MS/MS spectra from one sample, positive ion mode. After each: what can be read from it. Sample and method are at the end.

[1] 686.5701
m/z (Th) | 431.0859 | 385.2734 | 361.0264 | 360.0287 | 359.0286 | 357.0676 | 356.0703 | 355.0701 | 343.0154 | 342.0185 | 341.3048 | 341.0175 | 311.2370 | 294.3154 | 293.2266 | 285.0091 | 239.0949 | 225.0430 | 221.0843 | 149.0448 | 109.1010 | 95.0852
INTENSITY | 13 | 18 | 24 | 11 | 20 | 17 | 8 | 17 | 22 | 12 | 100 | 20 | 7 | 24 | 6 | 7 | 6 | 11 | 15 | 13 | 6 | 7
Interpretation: The ion is best explained as C43H76NO5+. Observed at 3666 s.
Annotated peaks: 95.0852 = C7H11+; 109.1010 = C8H13+; 149.0448 = C5H9O5+; 221.0843 = C15H11NO+•; 293.2266 = C22H29+; 294.3154 = C20H40N+; 311.2370 = C22H31O+; 341.3048 = C21H41O3+; 385.2734 = C25H37O3+

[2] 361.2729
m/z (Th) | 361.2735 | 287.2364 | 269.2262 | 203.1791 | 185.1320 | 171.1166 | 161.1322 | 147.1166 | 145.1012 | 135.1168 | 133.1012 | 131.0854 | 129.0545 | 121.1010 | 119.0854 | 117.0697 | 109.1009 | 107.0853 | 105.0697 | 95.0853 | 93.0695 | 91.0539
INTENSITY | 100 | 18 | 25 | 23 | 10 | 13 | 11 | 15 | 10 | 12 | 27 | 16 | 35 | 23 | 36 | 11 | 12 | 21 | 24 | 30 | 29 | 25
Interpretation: C23H36O3, [M+H]+: *OCC1CO1 with * = one 20:4 acyl chain or an isomer (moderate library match). Observed at 3675 s.
Annotated peaks: 91.0539 = C7H7+; 93.0695 = C7H9+; 95.0853 = C7H11+; 105.0697 = C8H9+; 107.0853 = C8H11+; 109.1009 = C8H13+; 117.0697 = C9H9+; 119.0854 = C9H11+; 121.1010 = C9H13+; 129.0545 = C6H9O3+; 131.0854 = C10H11+; 133.1012 = C10H13+; 135.1168 = C10H15+; 145.1012 = C11H13+; 147.1166 = C11H15+; 161.1322 = C12H17+; 171.1166 = C13H15+; 185.1320 = C14H17+; 203.1791 = C15H23+; 269.2262 = C20H29+; 361.2735 = precursor

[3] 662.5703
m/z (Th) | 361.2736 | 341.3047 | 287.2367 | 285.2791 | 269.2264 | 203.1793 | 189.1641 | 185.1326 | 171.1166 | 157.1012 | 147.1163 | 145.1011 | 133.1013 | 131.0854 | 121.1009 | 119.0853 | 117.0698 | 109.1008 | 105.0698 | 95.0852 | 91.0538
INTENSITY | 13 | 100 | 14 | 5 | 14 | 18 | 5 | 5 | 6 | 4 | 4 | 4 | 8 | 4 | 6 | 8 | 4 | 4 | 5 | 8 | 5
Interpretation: [M+NH4]+ of DG 18:0_20:4, C41H72O5; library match, given at the level the spectrum supports. Observed at 3694 s.
Annotated peaks: 91.0538 = C7H7+; 95.0852 = C7H11+; 105.0698 = C8H9+; 109.1008 = C8H13+; 117.0698 = C9H9+; 119.0853 = C9H11+; 121.1009 = C9H13+; 131.0854 = C10H11+; 133.1013 = C10H13+; 145.1011 = C11H13+; 147.1163 = C11H15+; 157.1012 = C12H13+; 171.1166 = C13H15+; 185.1326 = C14H17+; 189.1641 = C14H21+; 203.1793 = C15H23+; 269.2264 = C20H29+; 285.2791 = C18H37O2+; 287.2367 = C20H31O+; 341.3047 = C21H41O3+; 361.2736 = C23H37O3+

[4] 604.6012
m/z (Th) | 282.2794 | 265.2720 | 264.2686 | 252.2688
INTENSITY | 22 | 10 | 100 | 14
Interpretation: Level 3: Cer 18:1;O2/22:0 | C40H79NO3 | [M+H-H2O]+. Double-bond positions are not determined. Observed at 3821 s.
Annotated peaks: 252.2688 = C17H34N+; 264.2686 = C18H34N+; 282.2794 = C18H36NO+

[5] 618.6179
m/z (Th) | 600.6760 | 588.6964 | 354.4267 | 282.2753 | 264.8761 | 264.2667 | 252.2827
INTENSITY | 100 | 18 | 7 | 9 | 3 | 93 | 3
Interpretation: Lipid: Cer 18:1;O2/23:0 (C41H81NO3, [M+H-H2O]+). Observed at 3877 s.

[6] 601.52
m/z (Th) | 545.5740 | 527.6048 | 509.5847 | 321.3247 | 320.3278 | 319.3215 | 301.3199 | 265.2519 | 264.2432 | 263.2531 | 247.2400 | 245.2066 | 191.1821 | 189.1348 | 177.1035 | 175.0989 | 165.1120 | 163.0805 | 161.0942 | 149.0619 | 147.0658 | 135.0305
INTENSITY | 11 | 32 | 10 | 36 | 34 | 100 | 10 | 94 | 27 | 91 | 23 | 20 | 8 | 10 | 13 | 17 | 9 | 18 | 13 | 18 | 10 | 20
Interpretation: No annotation. Observed at 3902 s.

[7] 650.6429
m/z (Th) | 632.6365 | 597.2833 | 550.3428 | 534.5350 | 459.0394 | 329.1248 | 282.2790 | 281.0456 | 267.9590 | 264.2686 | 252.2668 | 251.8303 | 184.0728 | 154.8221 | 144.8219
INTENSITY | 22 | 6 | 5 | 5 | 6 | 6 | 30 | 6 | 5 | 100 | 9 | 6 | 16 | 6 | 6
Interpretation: ceramide; Cer 18:1;O2/24:0; C42H83NO3; [M+H]+. Double-bond positions are not determined. Observed at 3928 s.
Annotated peaks: 252.2668 = C17H34N+; 264.2686 = C18H34N+; 282.2790 = C18H36NO+; 632.6365 = C42H82NO2+

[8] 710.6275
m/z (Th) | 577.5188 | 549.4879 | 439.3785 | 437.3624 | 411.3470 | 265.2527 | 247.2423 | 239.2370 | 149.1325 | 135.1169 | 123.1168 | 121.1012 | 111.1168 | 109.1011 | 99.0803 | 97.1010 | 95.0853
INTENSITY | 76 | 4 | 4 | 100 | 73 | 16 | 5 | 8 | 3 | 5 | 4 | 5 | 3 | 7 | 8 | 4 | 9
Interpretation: [M+NH4]+ of TG 40:1, C43H80O6 (rule-based lipid annotation). Observed at 3979 s.
Annotated peaks: 95.0853 = C7H11+; 97.1010 = C7H13+; 99.0803 = C6H11O+; 109.1011 = C8H13+; 121.1012 = C9H13+; 123.1168 = C9H15+; 135.1169 = C10H15+; 239.2370 = C16H31O+; 247.2423 = C18H31+; 265.2527 = C18H33O+; 411.3470 = C25H47O4+; 437.3624 = C27H49O4+; 549.4879 = C35H65O4+; 577.5188 = C37H69O4+

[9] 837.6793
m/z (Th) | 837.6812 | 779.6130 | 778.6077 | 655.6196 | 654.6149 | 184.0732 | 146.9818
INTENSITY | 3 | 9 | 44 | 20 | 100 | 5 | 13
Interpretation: [M+Na]+ of C47H95N2O6P. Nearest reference: SM 42:1;O2; the fit is partial. Sum composition; the individual chains are not resolved. Observed at 4027 s.
Annotated peaks: 778.6077 = C44H86NNaO6P+; 837.6812 = precursor

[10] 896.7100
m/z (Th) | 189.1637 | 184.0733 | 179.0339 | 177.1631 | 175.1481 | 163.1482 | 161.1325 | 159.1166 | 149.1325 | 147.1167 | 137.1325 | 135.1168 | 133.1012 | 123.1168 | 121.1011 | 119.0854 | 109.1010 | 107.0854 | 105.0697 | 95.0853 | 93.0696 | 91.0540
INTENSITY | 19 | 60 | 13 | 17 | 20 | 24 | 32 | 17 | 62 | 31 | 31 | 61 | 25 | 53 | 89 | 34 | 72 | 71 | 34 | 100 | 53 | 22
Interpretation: PC 44:3, C52H98NO8P, [M+H]+; phosphatidylcholine by its class-specific fragments. Observed at 4031 s.
Annotated peaks: 91.0540 = C7H7+; 93.0696 = C7H9+; 95.0853 = C7H11+; 105.0697 = C8H9+; 107.0854 = C8H11+; 109.1010 = C8H13+; 119.0854 = C9H11+; 121.1011 = C9H13+; 123.1168 = C9H15+; 133.1012 = C10H13+; 135.1168 = C10H15+; 137.1325 = C10H17+; 147.1167 = C11H15+; 149.1325 = C11H17+; 159.1166 = C12H15+; 161.1325 = C12H17+; 163.1482 = C12H19+; 175.1481 = C13H19+; 177.1631 = C13H21+; 179.0339 = C9H7O4+; 184.0733 = C5H15NO4P+; 189.1637 = C14H21+

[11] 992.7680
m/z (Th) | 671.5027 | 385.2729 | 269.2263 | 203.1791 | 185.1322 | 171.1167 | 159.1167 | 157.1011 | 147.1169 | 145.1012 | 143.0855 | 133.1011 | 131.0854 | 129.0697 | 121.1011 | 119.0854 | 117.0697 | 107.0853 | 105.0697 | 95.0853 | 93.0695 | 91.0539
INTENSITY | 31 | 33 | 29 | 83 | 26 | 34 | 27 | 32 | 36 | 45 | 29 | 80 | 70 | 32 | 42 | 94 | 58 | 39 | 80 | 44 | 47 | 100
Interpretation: triacylglycerol; TG 62:14; C65H98O6; [M+NH4]+. Observed at 4101 s.
Annotated peaks: 91.0539 = C7H7+; 93.0695 = C7H9+; 95.0853 = C7H11+; 105.0697 = C8H9+; 107.0853 = C8H11+; 117.0697 = C9H9+; 119.0854 = C9H11+; 121.1011 = C9H13+; 129.0697 = C10H9+; 131.0854 = C10H11+; 133.1011 = C10H13+; 143.0855 = C11H11+; 145.1012 = C11H13+; 147.1169 = C11H15+; 157.1011 = C12H13+; 159.1167 = C12H15+; 171.1167 = C13H15+; 185.1322 = C14H17+; 203.1791 = C15H23+; 269.2263 = C20H29+; 385.2729 = C25H37O3+; 671.5027 = C45H67O4+

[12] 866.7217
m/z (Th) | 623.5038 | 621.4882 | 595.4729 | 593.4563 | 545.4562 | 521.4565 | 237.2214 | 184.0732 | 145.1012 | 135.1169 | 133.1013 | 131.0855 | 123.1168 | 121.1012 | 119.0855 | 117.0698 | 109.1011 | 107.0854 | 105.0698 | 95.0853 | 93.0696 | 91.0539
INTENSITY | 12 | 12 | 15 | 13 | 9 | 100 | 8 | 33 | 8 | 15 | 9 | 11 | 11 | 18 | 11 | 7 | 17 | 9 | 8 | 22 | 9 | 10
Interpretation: Lipid: TG 52:7 (C55H92O6, [M+NH4]+). Observed at 4102 s.
Annotated peaks: 91.0539 = C7H7+; 93.0696 = C7H9+; 95.0853 = C7H11+; 105.0698 = C8H9+; 107.0854 = C8H11+; 109.1011 = C8H13+; 117.0698 = C9H9+; 119.0855 = C9H11+; 121.1012 = C9H13+; 123.1168 = C9H15+; 131.0855 = C10H11+; 133.1013 = C10H13+; 135.1169 = C10H15+; 145.1012 = C11H13+; 237.2214 = C16H29O+; 521.4565 = C33H61O4+; 545.4562 = C35H61O4+; 593.4563 = C39H61O4+; 595.4729 = C39H63O4+; 621.4882 = C41H65O4+; 623.5038 = C41H67O4+

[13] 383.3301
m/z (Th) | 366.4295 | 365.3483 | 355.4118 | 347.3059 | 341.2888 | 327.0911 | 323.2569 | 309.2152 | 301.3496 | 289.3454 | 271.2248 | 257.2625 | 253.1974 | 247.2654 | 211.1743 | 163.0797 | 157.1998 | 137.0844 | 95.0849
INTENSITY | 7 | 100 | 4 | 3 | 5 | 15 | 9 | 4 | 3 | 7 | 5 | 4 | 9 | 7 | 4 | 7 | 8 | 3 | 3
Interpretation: Unknown. Observed at 4104 s.

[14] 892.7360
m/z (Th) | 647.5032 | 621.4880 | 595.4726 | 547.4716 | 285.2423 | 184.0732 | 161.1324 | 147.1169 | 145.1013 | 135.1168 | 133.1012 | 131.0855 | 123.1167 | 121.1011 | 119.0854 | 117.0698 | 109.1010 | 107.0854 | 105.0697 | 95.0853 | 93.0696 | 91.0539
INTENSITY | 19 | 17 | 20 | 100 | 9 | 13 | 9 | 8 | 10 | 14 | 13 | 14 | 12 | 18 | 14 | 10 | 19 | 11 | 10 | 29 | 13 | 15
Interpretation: [M+NH4]+ of TG 54:8, C57H94O6 (rule-based lipid annotation). Sum composition; the individual chains are not resolved. Observed at 4108 s.
Annotated peaks: 91.0539 = C7H7+; 93.0696 = C7H9+; 95.0853 = C7H11+; 105.0697 = C8H9+; 107.0854 = C8H11+; 109.1010 = C8H13+; 117.0698 = C9H9+; 119.0854 = C9H11+; 121.1011 = C9H13+; 123.1167 = C9H15+; 131.0855 = C10H11+; 133.1012 = C10H13+; 135.1168 = C10H15+; 145.1013 = C11H13+; 147.1169 = C11H15+; 161.1324 = C12H17+; 285.2423 = C17H33O3+; 547.4716 = C35H63O4+; 595.4726 = C39H63O4+; 621.4880 = C41H65O4+; 647.5032 = C43H67O4+

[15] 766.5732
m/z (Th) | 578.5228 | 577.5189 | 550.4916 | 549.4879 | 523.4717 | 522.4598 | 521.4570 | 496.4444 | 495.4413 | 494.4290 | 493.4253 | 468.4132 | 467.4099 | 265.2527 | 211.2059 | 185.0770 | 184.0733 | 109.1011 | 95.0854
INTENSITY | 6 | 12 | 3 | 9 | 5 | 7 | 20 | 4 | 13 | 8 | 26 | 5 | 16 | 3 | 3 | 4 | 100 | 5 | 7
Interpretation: Lipid: PC O-36:5 (C44H80NO7P, [M+H]+). Observed at 4114 s.
Annotated peaks: 95.0854 = C7H11+; 109.1011 = C8H13+; 184.0733 = C5H15NO4P+; 467.4099 = C29H55O4+; 493.4253 = C31H57O4+; 495.4413 = C31H59O4+; 521.4570 = C33H61O4+; 523.4717 = C33H63O4+; 549.4879 = C35H65O4+; 577.5189 = C37H69O4+

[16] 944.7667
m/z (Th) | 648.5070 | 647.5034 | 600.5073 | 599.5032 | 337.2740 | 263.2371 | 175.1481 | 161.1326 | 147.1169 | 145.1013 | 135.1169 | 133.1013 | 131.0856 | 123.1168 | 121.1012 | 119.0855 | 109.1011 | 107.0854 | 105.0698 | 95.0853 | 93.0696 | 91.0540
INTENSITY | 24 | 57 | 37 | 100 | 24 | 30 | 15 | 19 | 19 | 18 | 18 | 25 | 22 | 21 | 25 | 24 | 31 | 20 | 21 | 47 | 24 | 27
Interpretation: [M+NH4]+ of TG 58:10, C61H98O6 (rule-based lipid annotation). Only the total of carbons and double bonds is known. Observed at 4125 s.
Annotated peaks: 91.0540 = C7H7+; 93.0696 = C7H9+; 95.0853 = C7H11+; 105.0698 = C8H9+; 107.0854 = C8H11+; 109.1011 = C8H13+; 119.0855 = C9H11+; 121.1012 = C9H13+; 123.1168 = C9H15+; 131.0856 = C10H11+; 133.1013 = C10H13+; 135.1169 = C10H15+; 145.1013 = C11H13+; 147.1169 = C11H15+; 161.1326 = C12H17+; 175.1481 = C13H19+; 263.2371 = C18H31O+; 337.2740 = C21H37O3+; 599.5032 = C39H67O4+; 647.5034 = C43H67O4+

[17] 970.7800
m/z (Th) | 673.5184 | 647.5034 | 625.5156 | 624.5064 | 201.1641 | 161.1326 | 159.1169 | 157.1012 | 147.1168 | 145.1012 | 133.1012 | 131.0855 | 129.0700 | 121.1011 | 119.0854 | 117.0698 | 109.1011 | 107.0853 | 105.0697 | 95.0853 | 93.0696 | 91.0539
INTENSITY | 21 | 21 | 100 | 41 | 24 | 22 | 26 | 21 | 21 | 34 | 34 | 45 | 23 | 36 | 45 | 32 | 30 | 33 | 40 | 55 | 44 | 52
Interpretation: [M+NH4]+ of TG 60:11, C63H100O6 (rule-based lipid annotation). Observed at 4141 s.
Annotated peaks: 91.0539 = C7H7+; 93.0696 = C7H9+; 95.0853 = C7H11+; 105.0697 = C8H9+; 107.0853 = C8H11+; 109.1011 = C8H13+; 117.0698 = C9H9+; 119.0854 = C9H11+; 121.1011 = C9H13+; 129.0700 = C10H9+; 131.0855 = C10H11+; 133.1012 = C10H13+; 145.1012 = C11H13+; 147.1168 = C11H15+; 157.1012 = C12H13+; 159.1169 = C12H15+; 161.1326 = C12H17+; 201.1641 = C15H21+; 625.5156 = C41H69O4+; 647.5034 = C43H67O4+; 673.5184 = C45H69O4+

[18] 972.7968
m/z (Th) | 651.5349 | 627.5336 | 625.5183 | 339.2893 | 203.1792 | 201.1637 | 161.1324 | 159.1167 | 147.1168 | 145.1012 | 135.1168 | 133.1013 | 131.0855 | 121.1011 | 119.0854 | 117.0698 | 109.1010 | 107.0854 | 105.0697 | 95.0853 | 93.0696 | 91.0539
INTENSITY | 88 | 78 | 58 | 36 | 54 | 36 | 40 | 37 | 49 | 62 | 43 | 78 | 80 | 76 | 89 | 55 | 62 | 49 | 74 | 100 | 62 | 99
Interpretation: [M+NH4]+ of TG 60:10, C63H102O6 (rule-based lipid annotation). Sum composition; the individual chains are not resolved. Observed at 4179 s.
Annotated peaks: 91.0539 = C7H7+; 93.0696 = C7H9+; 95.0853 = C7H11+; 105.0697 = C8H9+; 107.0854 = C8H11+; 109.1010 = C8H13+; 117.0698 = C9H9+; 119.0854 = C9H11+; 121.1011 = C9H13+; 131.0855 = C10H11+; 133.1013 = C10H13+; 135.1168 = C10H15+; 145.1012 = C11H13+; 147.1168 = C11H15+; 159.1167 = C12H15+; 161.1324 = C12H17+; 201.1637 = C15H21+; 203.1792 = C15H23+; 339.2893 = C21H39O3+; 625.5183 = C41H69O4+; 627.5336 = C41H71O4+; 651.5349 = C43H71O4+

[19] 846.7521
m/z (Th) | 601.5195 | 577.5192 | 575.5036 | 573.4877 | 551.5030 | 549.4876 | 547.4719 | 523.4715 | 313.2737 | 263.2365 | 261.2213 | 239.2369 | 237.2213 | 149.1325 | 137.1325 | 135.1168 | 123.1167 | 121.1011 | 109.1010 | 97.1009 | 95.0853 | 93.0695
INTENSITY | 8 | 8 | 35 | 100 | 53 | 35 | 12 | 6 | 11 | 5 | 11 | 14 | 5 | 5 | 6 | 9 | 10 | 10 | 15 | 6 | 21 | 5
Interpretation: triacylglycerol; TG 50:3; C53H96O6; [M+NH4]+. Only the total of carbons and double bonds is known. Observed at 4201 s.
Annotated peaks: 93.0695 = C7H9+; 95.0853 = C7H11+; 97.1009 = C7H13+; 109.1010 = C8H13+; 121.1011 = C9H13+; 123.1167 = C9H15+; 135.1168 = C10H15+; 137.1325 = C10H17+; 149.1325 = C11H17+; 237.2213 = C16H29O+; 239.2369 = C16H31O+; 261.2213 = C18H29O+; 263.2365 = C18H31O+; 313.2737 = C19H37O3+; 523.4715 = C33H63O4+; 547.4719 = C35H63O4+; 549.4876 = C35H65O4+; 551.5030 = C35H67O4+; 573.4877 = C37H65O4+; 575.5036 = C37H67O4+; 577.5192 = C37H69O4+; 601.5195 = C39H69O4+

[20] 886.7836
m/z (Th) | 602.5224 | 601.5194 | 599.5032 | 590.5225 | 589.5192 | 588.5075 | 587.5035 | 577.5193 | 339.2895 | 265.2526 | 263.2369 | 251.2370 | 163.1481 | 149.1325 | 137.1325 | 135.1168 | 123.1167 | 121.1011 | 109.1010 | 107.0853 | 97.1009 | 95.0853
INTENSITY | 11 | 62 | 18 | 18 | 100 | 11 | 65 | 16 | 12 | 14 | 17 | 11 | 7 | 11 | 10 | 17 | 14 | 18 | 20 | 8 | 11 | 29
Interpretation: [M+NH4]+ of TG 53:4, C56H100O6 (rule-based lipid annotation). Sum composition; the individual chains are not resolved. Observed at 4219 s.
Annotated peaks: 95.0853 = C7H11+; 97.1009 = C7H13+; 107.0853 = C8H11+; 109.1010 = C8H13+; 121.1011 = C9H13+; 123.1167 = C9H15+; 135.1168 = C10H15+; 137.1325 = C10H17+; 149.1325 = C11H17+; 163.1481 = C12H19+; 251.2370 = C17H31O+; 263.2369 = C18H31O+; 265.2526 = C18H33O+; 339.2895 = C21H39O3+; 577.5193 = C37H69O4+; 587.5035 = C38H67O4+; 589.5192 = C38H69O4+; 599.5032 = C39H67O4+; 601.5194 = C39H69O4+

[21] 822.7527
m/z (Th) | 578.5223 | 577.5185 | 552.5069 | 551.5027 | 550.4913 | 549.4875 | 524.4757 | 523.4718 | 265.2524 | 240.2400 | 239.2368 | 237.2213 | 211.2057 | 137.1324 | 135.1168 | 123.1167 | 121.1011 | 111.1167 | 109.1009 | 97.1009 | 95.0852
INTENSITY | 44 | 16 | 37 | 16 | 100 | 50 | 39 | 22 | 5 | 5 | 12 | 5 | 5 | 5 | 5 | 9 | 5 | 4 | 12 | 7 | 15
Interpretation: Level 3: TG 48:1 | C51H96O6 | [M+NH4]+. Observed at 4223 s.
Annotated peaks: 95.0852 = C7H11+; 97.1009 = C7H13+; 109.1009 = C8H13+; 121.1011 = C9H13+; 123.1167 = C9H15+; 135.1168 = C10H15+; 137.1324 = C10H17+; 211.2057 = C14H27O+; 237.2213 = C16H29O+; 239.2368 = C16H31O+; 265.2524 = C18H33O+; 523.4718 = C33H63O4+; 549.4875 = C35H65O4+; 551.5027 = C35H67O4+; 577.5185 = C37H69O4+

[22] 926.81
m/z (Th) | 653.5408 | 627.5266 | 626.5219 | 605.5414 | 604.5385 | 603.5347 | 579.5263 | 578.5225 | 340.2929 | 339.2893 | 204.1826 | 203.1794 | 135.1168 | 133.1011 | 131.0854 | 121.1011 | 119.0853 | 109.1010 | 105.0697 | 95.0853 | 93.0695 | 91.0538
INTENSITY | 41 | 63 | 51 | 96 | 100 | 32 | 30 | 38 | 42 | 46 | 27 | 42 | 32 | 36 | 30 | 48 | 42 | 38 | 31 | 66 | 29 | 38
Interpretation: The ion is best explained as C59H108NO6+. Observed at 4231 s.
Annotated peaks: 91.0538 = C7H7+; 93.0695 = C7H9+; 95.0853 = C7H11+; 105.0697 = C8H9+; 109.1010 = C8H13+; 119.0853 = C9H11+; 121.1011 = C9H13+; 131.0854 = C10H11+; 133.1011 = C10H13+; 135.1168 = C10H15+; 203.1794 = C15H23+; 339.2893 = C21H39O3+; 603.5347 = C39H71O4+; 604.5385 = C39H72O4+•; 653.5408 = C42H71NO4+•

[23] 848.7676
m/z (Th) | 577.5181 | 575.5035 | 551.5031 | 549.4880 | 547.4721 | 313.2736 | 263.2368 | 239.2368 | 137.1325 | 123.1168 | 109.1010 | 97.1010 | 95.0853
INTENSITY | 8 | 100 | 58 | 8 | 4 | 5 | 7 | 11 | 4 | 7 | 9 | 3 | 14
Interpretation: Lipid: TG 50:2 (C53H98O6, [M+NH4]+). Observed at 4245 s.
Annotated peaks: 95.0853 = C7H11+; 109.1010 = C8H13+; 123.1168 = C9H15+; 239.2368 = C16H31O+; 263.2368 = C18H31O+; 313.2736 = C19H37O3+; 549.4880 = C35H65O4+; 551.5031 = C35H67O4+; 575.5035 = C37H67O4+; 577.5181 = C37H69O4+

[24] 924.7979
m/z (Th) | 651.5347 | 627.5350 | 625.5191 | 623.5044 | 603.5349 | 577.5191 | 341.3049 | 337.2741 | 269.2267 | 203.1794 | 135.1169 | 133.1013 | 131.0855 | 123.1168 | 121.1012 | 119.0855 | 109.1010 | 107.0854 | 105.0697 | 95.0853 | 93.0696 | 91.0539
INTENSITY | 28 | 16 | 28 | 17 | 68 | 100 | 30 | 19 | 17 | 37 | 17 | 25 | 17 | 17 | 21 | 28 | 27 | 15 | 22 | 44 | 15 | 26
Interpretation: Level 3: TG 56:6 | C59H102O6 | [M+NH4]+. Observed at 4245 s.
Annotated peaks: 91.0539 = C7H7+; 93.0696 = C7H9+; 95.0853 = C7H11+; 105.0697 = C8H9+; 107.0854 = C8H11+; 109.1010 = C8H13+; 119.0855 = C9H11+; 121.1012 = C9H13+; 123.1168 = C9H15+; 131.0855 = C10H11+; 133.1013 = C10H13+; 135.1169 = C10H15+; 203.1794 = C15H23+; 269.2267 = C20H29+; 337.2741 = C21H37O3+; 341.3049 = C21H41O3+; 577.5191 = C37H69O4+; 603.5349 = C39H71O4+; 623.5044 = C41H67O4+; 625.5191 = C41H69O4+; 627.5350 = C41H71O4+; 651.5347 = C43H71O4+

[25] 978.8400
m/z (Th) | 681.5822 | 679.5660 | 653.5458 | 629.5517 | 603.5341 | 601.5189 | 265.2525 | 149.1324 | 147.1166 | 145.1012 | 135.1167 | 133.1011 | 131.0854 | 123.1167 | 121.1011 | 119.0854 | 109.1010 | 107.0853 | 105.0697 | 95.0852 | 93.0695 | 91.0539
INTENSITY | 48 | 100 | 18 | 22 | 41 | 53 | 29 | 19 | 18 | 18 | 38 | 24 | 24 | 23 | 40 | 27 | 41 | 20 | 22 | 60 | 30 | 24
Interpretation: triacylglycerol; TG 60:7; C63H108O6; [M+NH4]+. Sum composition; the individual chains are not resolved. Observed at 4266 s.
Annotated peaks: 91.0539 = C7H7+; 93.0695 = C7H9+; 95.0852 = C7H11+; 105.0697 = C8H9+; 107.0853 = C8H11+; 109.1010 = C8H13+; 119.0854 = C9H11+; 121.1011 = C9H13+; 123.1167 = C9H15+; 131.0854 = C10H11+; 133.1011 = C10H13+; 135.1167 = C10H15+; 145.1012 = C11H13+; 147.1166 = C11H15+; 149.1324 = C11H17+; 265.2525 = C18H33O+; 601.5189 = C39H69O4+; 603.5341 = C39H71O4+; 629.5517 = C41H73O4+; 679.5660 = C45H75O4+; 681.5822 = C45H77O4+

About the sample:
Species: Papio anubis
Instrument: LTQ Orbitrap Velos (Thermo Scientific)
Study design: Study of how moderate maternal nutrient restriction causing intrauterine growth restriction affects fetal baboon cardiac tissue. Lipidomics of fetal heart tissue was done, with fetuses from control-fed or 70% diet-restricted mothers.
Material: fetal cardiac tissue
Dataset: MetaboLights MTBLS426 - GNPS Sexual dimorphism in the fetal cardiac response to maternal nutrient restriction.
Tags: Papio anubis
Repository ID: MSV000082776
